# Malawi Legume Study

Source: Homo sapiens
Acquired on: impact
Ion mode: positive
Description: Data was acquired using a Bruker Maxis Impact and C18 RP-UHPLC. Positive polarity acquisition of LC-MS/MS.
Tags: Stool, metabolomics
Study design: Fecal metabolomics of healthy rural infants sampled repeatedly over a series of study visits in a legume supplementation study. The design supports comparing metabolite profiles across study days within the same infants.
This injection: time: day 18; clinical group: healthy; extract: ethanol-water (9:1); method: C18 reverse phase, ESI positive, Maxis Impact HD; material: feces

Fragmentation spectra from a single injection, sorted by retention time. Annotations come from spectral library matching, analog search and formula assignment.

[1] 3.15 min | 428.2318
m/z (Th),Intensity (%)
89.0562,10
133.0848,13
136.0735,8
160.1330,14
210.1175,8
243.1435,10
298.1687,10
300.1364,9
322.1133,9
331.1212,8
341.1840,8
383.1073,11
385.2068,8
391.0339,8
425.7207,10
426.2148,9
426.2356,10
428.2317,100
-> Unknown.

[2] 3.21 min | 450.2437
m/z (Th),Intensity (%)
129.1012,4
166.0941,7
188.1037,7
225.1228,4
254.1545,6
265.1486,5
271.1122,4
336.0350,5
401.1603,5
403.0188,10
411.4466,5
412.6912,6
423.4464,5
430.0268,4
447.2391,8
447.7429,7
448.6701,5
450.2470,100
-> Unknown.

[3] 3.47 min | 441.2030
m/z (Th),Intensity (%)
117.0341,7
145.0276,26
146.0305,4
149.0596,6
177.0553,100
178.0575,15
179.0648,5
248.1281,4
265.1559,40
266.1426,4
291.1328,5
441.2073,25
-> Formula C24H28N2O6, ion [M+H]+. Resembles Diferuloyl putrescine (COc1cc(C=CC(=O)NCCCCNC(=O)C=Cc2ccc(O)c(OC)c2)ccc1O) but not peak for peak; possibly an isomer. Belongs to Phenols.
Assigned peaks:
m/z 117.0341 C8H5O+
m/z 145.0276 C9H5O2+
m/z 149.0596 C9H9O2+
m/z 177.0553 C10H9O3+
m/z 248.1281 C14H18NO3+ loss of C10H11NO3
m/z 265.1559 C14H21N2O3+ loss of C10H8O3

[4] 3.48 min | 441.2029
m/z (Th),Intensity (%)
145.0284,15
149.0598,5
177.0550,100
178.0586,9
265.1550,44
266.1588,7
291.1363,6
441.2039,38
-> Neutral formula C24H28N2O6 ([M+H]+); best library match Diferuloyl putrescine, SMILES O(C)c1cc(C=CC(=O)NCCCCNC(=O)C=Cc2ccc(O)c(OC)c2)ccc1O. Belongs to Benzenoids > Phenols.
Assigned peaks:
m/z 145.0284 C9H5O2+
m/z 149.0598 C9H9O2+ (*C=Cc1ccc(O)c(OC)c1)
m/z 177.0550 C10H9O3+ feruloyl acylium
m/z 265.1550 C14H21N2O3+ (*NCCCCNC(=O)C=Cc1ccc(O)c(OC)c1)
m/z 291.1363 C20H19O2+ loss of C4H10N2O4
m/z 441.2039 C24H29N2O6+ precursor

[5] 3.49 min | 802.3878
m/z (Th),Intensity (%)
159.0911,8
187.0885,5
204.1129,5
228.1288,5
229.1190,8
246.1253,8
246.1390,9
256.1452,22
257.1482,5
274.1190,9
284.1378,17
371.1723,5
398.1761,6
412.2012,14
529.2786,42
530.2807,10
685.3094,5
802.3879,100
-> Likely formula C40H51N9O9 ([M+H]+, ion C40H52N9O9+). Class: Carboxylic acids and derivatives.
Assigned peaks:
m/z 159.0911 C10H11N2+
m/z 204.1129 C11H14N3O+
m/z 246.1390 C19H18+•
m/z 256.1452 C15H18N3O+
m/z 274.1190 C14H16N3O3+
m/z 802.3879 C40H52N9O9+ precursor

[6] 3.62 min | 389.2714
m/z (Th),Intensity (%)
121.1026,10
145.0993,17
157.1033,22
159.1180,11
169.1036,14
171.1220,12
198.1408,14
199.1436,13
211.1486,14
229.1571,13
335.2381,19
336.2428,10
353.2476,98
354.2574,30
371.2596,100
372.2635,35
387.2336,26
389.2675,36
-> Composition C24H37O4+; not identified further. Class: Steroids and steroid derivatives.
Assigned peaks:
m/z 198.1408 C15H18+•
m/z 211.1486 C16H19+ loss of C8H18O4
m/z 229.1571 C16H21O+ loss of C8H16O3
m/z 335.2381 C24H31O+ loss of 3 H2O
m/z 353.2476 C24H33O2+ loss of 2 H2O
m/z 354.2574 C24H34O2+•
m/z 371.2596 C24H35O3+ loss of H2O
m/z 389.2675 C24H37O4+ precursor
Structure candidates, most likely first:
3beta-Hydroxy-11-oxo-5beta-chol-8-en-24-oic Acid, CC(CCC(=O)O)C1CCC2C3=C(C(=O)CC21C)C1(C)CCC(O)CC1CC3 as [M+H]+, p=4%
3,12-Diketocholanic acid, CC(CCC(=O)O)C1CCC2C3CCC4CC(=O)CCC4(C)C3CC(=O)C12C as [M+H]+, p=4%
3beta,7alpha,12alpha-Trihydroxychol-5-en-24-oic Acid, CC(CCC(=O)O)C1CCC2C3C(O)C=C4CC(O)CCC4(C)C3CC(O)C12C as [M+H-H2O]+, p=3%
none of these, p=89%

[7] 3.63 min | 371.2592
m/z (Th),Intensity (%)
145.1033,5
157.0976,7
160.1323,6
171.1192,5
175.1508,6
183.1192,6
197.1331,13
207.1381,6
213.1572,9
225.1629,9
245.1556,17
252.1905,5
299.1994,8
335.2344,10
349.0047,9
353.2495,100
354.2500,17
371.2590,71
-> Composition C24H35O3+; not identified further.
Assigned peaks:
m/z 197.1331 C15H17+ loss of C9H18O3
m/z 207.1381 C13H19O2+ loss of C11H16O
m/z 225.1629 C17H21+ loss of C7H14O3
m/z 299.1994 C20H27O2+ loss of C4H8O
m/z 353.2495 C24H33O2+ loss of H2O
m/z 371.2590 C24H35O3+ precursor

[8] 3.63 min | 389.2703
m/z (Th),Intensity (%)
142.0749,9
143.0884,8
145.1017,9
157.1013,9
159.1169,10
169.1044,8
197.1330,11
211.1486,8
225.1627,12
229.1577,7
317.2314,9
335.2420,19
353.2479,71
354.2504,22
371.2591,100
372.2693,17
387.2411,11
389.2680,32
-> Composition C24H37O4+; not identified further. Class: Steroids and steroid derivatives.
Assigned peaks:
m/z 145.1017 C11H13+
m/z 157.1013 C12H13+
m/z 159.1169 C12H15+
m/z 197.1330 C15H17+ loss of C9H20O4
m/z 211.1486 C16H19+ loss of C8H18O4
m/z 225.1627 C17H21+ loss of C7H16O4
m/z 229.1577 C16H21O+ loss of C8H16O3
m/z 353.2479 C24H33O2+ loss of 2 H2O
m/z 371.2591 C24H35O3+ loss of H2O
m/z 389.2680 C24H37O4+ precursor
Structure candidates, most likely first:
3beta-Hydroxy-11-oxo-5beta-chol-8-en-24-oic Acid, CC(CCC(=O)O)C1CCC2C3=C(C(=O)CC21C)C1(C)CCC(O)CC1CC3 as [M+H]+, p=4%
3,12-Diketocholanic acid, CC(CCC(=O)O)C1CCC2C3CCC4CC(=O)CCC4(C)C3CC(=O)C12C as [M+H]+, p=4%
3beta,7alpha,12alpha-Trihydroxychol-5-en-24-oic Acid, CC(CCC(=O)O)C1CCC2C3C(O)C=C4CC(O)CCC4(C)C3CC(O)C12C as [M+H-H2O]+, p=3%
none of these, p=89%

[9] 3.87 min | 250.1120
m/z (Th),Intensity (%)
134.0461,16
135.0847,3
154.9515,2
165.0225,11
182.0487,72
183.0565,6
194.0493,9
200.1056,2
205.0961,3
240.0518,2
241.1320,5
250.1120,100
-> Likely formula C11H15N5S ([M+H]+, ion C11H16N5S+). Class: Imidazopyrimidines.
Assigned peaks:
m/z 134.0461 C5H4N5+ loss of C6H12S
m/z 165.0225 C6H5N4S+ loss of C5H11N
m/z 182.0487 C6H8N5S+ loss of C5H8
m/z 194.0493 C7H8N5S+ loss of C4H8
m/z 250.1120 C11H16N5S+ precursor
Structure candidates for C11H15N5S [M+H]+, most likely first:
N-(3-methylbut-2-enyl)-2-methylsulfanyl-7H-purin-6-amine, CSc1nc(NCC=C(C)C)c2[nH]cnc2n1, p=34%
none of these, p=66%

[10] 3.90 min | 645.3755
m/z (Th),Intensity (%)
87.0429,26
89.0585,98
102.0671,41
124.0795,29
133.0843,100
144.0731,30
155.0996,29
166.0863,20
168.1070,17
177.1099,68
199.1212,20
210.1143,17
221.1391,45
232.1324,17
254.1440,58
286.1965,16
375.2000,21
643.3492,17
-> No confident match or formula.

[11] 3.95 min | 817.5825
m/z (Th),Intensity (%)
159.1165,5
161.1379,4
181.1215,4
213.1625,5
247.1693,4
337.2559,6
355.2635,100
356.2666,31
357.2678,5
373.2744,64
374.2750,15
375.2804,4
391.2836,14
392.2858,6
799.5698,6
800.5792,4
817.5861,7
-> Composition C48H81O10+; not identified further. Class: Steroids and steroid derivatives.
Assigned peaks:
m/z 159.1165 C12H15+
m/z 213.1625 C16H21+
m/z 355.2635 C24H35O2+
m/z 373.2744 C24H37O3+
m/z 391.2836 C24H39O4+
m/z 799.5698 C48H79O9+ loss of H2O
m/z 817.5861 C48H81O10+ precursor
Structure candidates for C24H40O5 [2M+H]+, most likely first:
cholic acid, CC(CCC(=O)O)C1CCC2C3C(O)CC4CC(O)CCC4(C)C3CC(O)C12C, p=30%
none of these, p=70%

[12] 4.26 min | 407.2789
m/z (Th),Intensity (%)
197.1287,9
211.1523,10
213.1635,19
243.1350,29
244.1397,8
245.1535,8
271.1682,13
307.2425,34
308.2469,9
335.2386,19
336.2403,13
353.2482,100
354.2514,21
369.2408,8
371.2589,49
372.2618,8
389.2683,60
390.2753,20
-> Formula C24H38O5, ion [M+H]+. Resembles 3-alpha-7-beta-12-keto (C1(O)CCC2(C)C(C1)CC(O)C1C2CC(=O)C2(C)C(C(C)CCC(=O)O)CCC12) but not peak for peak; possibly an isomer. (Lipids and lipid-like molecules / Steroids and steroid derivatives).
Assigned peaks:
m/z 213.1635 C16H21+ loss of C8H18O5
m/z 245.1535 C16H21O2+ loss of C8H18O3
m/z 307.2425 C23H31+ loss of CH8O5
m/z 335.2386 C24H31O+ loss of H8O4
m/z 353.2482 C24H33O2+ loss of 3 H2O
m/z 371.2589 C24H35O3+ loss of 2 H2O
m/z 389.2683 C24H37O4+ loss of H2O

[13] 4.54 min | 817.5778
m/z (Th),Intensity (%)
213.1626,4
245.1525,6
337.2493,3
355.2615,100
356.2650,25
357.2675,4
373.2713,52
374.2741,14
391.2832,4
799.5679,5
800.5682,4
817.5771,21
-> Best ion formula, uncertain: C48H81O10+.
Assigned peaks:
m/z 245.1525 C16H21O2+
m/z 355.2615 C24H35O2+
m/z 373.2713 C24H37O3+
m/z 799.5679 C48H79O9+ loss of H2O
m/z 817.5771 C48H81O10+ precursor
Structure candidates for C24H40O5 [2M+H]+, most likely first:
cholic acid, CC(CCC(=O)O)C1CCC2C3C(O)CC4CC(O)CCC4(C)C3CC(O)C12C, p=30%
none of these, p=70%

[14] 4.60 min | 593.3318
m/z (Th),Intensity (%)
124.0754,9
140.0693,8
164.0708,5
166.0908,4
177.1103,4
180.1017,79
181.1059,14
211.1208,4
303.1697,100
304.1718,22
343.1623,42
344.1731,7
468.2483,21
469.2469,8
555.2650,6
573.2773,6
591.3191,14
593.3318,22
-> Likely formula C33H44N4O6 ([M+H]+, ion C33H45N4O6+). Class: Tetrapyrroles and derivatives.
Assigned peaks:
m/z 124.0754 C7H10NO+
m/z 164.0708 C9H10NO2+
m/z 180.1017 C10H14NO2+
m/z 303.1697 C17H23N2O3+
m/z 343.1623 C14H23N4O6+
m/z 468.2483 C26H34N3O5+ loss of C7H11NO
m/z 593.3318 C33H45N4O6+ precursor
Structure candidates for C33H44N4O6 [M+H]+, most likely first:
Urobilinogen, CCC1=C(C)C(Cc2[nH]c(Cc3[nH]c(CC4NC(=O)C(C)=C4CC)c(C)c3CCC(=O)O)c(CCC(=O)O)c2C)NC1=O, p=47%
CCC1=C(C)C(Cc2[nH]c(Cc3[nH]c(CC4NC(=O)C(CC)=C4C)c(C)c3CCC(=O)O)c(CCC(=O)O)c2C)NC1=O, p=14%
none of these, p=39%

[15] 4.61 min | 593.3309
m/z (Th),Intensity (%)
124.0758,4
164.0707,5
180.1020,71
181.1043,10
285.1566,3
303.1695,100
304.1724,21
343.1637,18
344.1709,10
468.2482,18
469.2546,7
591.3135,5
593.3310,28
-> Likely formula C33H44N4O6 ([M+H]+, ion C33H45N4O6+). Class: Tetrapyrroles and derivatives.
Assigned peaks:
m/z 124.0758 C7H10NO+
m/z 164.0707 C9H10NO2+
m/z 180.1020 C10H14NO2+
m/z 303.1695 C17H23N2O3+
m/z 343.1637 C19H23N2O4+
m/z 468.2482 C26H34N3O5+ loss of C7H11NO
m/z 593.3310 C33H45N4O6+ precursor
Structure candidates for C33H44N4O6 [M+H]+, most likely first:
Urobilinogen, CCC1=C(C)C(Cc2[nH]c(Cc3[nH]c(CC4NC(=O)C(C)=C4CC)c(C)c3CCC(=O)O)c(CCC(=O)O)c2C)NC1=O, p=47%
CCC1=C(C)C(Cc2[nH]c(Cc3[nH]c(CC4NC(=O)C(CC)=C4C)c(C)c3CCC(=O)O)c(CCC(=O)O)c2C)NC1=O, p=14%
none of these, p=39%

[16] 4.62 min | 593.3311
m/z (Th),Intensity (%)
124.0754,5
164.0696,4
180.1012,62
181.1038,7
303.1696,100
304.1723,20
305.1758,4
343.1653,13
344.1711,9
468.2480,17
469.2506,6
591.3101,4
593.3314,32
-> Likely formula C33H44N4O6 ([M+H]+, ion C33H45N4O6+). Class: Tetrapyrroles and derivatives.
Assigned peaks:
m/z 124.0754 C7H10NO+
m/z 164.0696 C9H10NO2+
m/z 180.1012 C10H14NO2+
m/z 303.1696 C17H23N2O3+
m/z 343.1653 C19H23N2O4+
m/z 468.2480 C26H34N3O5+ loss of C7H11NO
m/z 593.3314 C33H45N4O6+ precursor
Structure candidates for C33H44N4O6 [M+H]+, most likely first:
Urobilinogen, CCC1=C(C)C(Cc2[nH]c(Cc3[nH]c(CC4NC(=O)C(C)=C4CC)c(C)c3CCC(=O)O)c(CCC(=O)O)c2C)NC1=O, p=47%
CCC1=C(C)C(Cc2[nH]c(Cc3[nH]c(CC4NC(=O)C(CC)=C4C)c(C)c3CCC(=O)O)c(CCC(=O)O)c2C)NC1=O, p=14%
none of these, p=39%

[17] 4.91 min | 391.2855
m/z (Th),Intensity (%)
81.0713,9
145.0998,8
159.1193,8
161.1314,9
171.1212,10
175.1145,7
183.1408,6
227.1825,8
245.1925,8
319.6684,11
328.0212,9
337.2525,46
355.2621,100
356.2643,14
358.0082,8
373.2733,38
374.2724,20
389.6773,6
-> Composition C24H39O4+; not identified further. Class: Steroids and steroid derivatives.
Assigned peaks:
m/z 161.1314 C12H17+
m/z 337.2525 C24H33O+ loss of 3 H2O
m/z 355.2621 C24H35O2+ loss of 2 H2O
m/z 373.2733 C24H37O3+ loss of H2O

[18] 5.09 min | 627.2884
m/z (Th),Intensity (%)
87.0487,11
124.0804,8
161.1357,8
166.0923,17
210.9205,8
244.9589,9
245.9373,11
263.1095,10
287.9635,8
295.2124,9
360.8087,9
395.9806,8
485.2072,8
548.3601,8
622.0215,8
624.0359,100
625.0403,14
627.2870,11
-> Unknown.

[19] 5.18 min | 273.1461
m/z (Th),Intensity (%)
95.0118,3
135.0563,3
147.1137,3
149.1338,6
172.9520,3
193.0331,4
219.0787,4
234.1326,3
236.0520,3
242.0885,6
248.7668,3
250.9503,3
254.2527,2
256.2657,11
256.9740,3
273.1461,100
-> Unknown.

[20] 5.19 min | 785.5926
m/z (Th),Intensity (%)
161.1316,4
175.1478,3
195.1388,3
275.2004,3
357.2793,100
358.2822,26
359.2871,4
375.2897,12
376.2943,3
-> Composition C48H81O8+; not identified further. Class: Steroids and steroid derivatives.
Assigned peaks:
m/z 161.1316 C12H17+
m/z 357.2793 C24H37O2+
m/z 375.2897 C24H39O3+

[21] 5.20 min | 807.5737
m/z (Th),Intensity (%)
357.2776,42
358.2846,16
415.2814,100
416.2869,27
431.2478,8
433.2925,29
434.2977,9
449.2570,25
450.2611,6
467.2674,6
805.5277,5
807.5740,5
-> Composition C48H80NaO8+; not identified further. Class: Steroids and steroid derivatives.

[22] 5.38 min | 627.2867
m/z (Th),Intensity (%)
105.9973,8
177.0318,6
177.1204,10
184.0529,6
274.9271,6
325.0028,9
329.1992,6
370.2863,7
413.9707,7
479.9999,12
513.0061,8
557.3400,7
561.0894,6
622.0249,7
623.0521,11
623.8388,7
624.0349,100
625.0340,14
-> No annotation.

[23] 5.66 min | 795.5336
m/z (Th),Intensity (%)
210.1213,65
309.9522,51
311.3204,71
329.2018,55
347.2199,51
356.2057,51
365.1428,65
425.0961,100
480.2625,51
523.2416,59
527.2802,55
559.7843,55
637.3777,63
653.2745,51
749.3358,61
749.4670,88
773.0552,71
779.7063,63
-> Unassigned.

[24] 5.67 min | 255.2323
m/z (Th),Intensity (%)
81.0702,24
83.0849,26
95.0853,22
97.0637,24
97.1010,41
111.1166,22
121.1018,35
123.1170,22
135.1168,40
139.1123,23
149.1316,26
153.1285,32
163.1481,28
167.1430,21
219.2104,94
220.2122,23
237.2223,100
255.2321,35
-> Composition C16H31O2+; not identified further.
Assigned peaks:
m/z 81.0702 C6H9+ loss of C10H22O2
m/z 83.0849 C6H11+ loss of C10H20O2
m/z 95.0853 C7H11+ loss of C9H20O2
m/z 97.0637 C6H9O+ loss of C10H22O
m/z 97.1010 C7H13+ loss of C9H18O2
m/z 111.1166 C8H15+ loss of C8H16O2
m/z 121.1018 C9H13+ loss of C7H18O2
m/z 123.1170 C9H15+ loss of C7H16O2
m/z 135.1168 C10H15+ loss of C6H16O2
m/z 139.1123 C9H15O+ loss of C7H16O
m/z 167.1430 C11H19O+ loss of C5H12O
m/z 219.2104 C16H27+ loss of 2 H2O
m/z 237.2223 C16H29O+ loss of H2O
m/z 255.2321 C16H31O2+ precursor

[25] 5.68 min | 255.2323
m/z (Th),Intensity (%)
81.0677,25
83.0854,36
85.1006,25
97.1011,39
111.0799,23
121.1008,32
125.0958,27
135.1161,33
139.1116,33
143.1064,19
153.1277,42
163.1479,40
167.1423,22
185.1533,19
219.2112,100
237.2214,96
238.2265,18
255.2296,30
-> Composition C16H31O2+; not identified further.
Assigned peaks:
m/z 83.0854 C6H11+ loss of C10H20O2
m/z 85.1006 C6H13+ loss of C10H18O2
m/z 97.1011 C7H13+ loss of C9H18O2
m/z 111.0799 C7H11O+ loss of C9H20O
m/z 121.1008 C9H13+ loss of C7H18O2
m/z 125.0958 C8H13O+ loss of C8H18O
m/z 135.1161 C10H15+ loss of C6H16O2
m/z 139.1116 C9H15O+ loss of C7H16O
m/z 143.1064 C8H15O2+ loss of C8H16
m/z 153.1277 C10H17O+ loss of C6H14O
m/z 167.1423 C11H19O+ loss of C5H12O
m/z 185.1533 C11H21O2+ loss of C5H10
m/z 219.2112 C16H27+ loss of 2 H2O
m/z 237.2214 C16H29O+ loss of H2O
m/z 255.2296 C16H31O2+ precursor

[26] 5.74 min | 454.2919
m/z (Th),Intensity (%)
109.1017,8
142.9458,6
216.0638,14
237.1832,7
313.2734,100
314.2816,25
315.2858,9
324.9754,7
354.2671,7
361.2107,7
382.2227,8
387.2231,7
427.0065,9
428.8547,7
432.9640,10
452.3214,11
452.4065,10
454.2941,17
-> LPE 16:0, C21H44NO7P, [M+H]+; lysophosphatidylethanolamine by its class-specific fragments.
Assigned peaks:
m/z 109.1017 C8H13+
m/z 216.0638 C5H15NO6P+
m/z 313.2734 C19H37O3+ loss of C2H8NO4P
m/z 454.2941 C21H45NO7P+ precursor

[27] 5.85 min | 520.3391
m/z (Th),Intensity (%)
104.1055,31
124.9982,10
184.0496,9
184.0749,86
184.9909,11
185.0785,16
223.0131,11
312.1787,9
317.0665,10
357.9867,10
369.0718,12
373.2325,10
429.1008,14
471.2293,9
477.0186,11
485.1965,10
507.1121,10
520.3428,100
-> Lipid: LPC 18:2 (C26H50NO7P, [M+H]+).
Assigned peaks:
m/z 184.0749 C12H10NO+
m/z 373.2325 C16H38O7P+ loss of C10H13N
m/z 520.3428 C26H51NO7P+ precursor

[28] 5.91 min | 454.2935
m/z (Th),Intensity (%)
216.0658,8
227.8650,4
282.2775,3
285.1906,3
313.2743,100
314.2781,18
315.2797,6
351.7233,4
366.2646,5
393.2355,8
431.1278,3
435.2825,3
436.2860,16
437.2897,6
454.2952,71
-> Fragments are those of a lysophosphatidylethanolamine. Mass fits LPE 16:0, C21H44NO7P, as [M+H]+. Branching and the place of the chain on the backbone are not determined.
Assigned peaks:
m/z 313.2743 C19H37O3+ loss of C2H8NO4P
m/z 366.2646 C21H36NO4+ loss of H9O3P
m/z 454.2952 C21H45NO7P+ precursor

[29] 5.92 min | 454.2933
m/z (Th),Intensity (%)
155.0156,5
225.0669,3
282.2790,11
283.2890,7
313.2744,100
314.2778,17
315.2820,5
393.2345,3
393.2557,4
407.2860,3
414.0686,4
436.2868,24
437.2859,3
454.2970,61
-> lysophosphatidylethanolamine; LPE 16:0; C21H44NO7P; [M+H]+.
Assigned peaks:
m/z 282.2790 C18H36NO+ loss of C3H9O6P
m/z 313.2744 C19H37O3+ loss of C2H8NO4P
m/z 454.2970 C21H45NO7P+ precursor
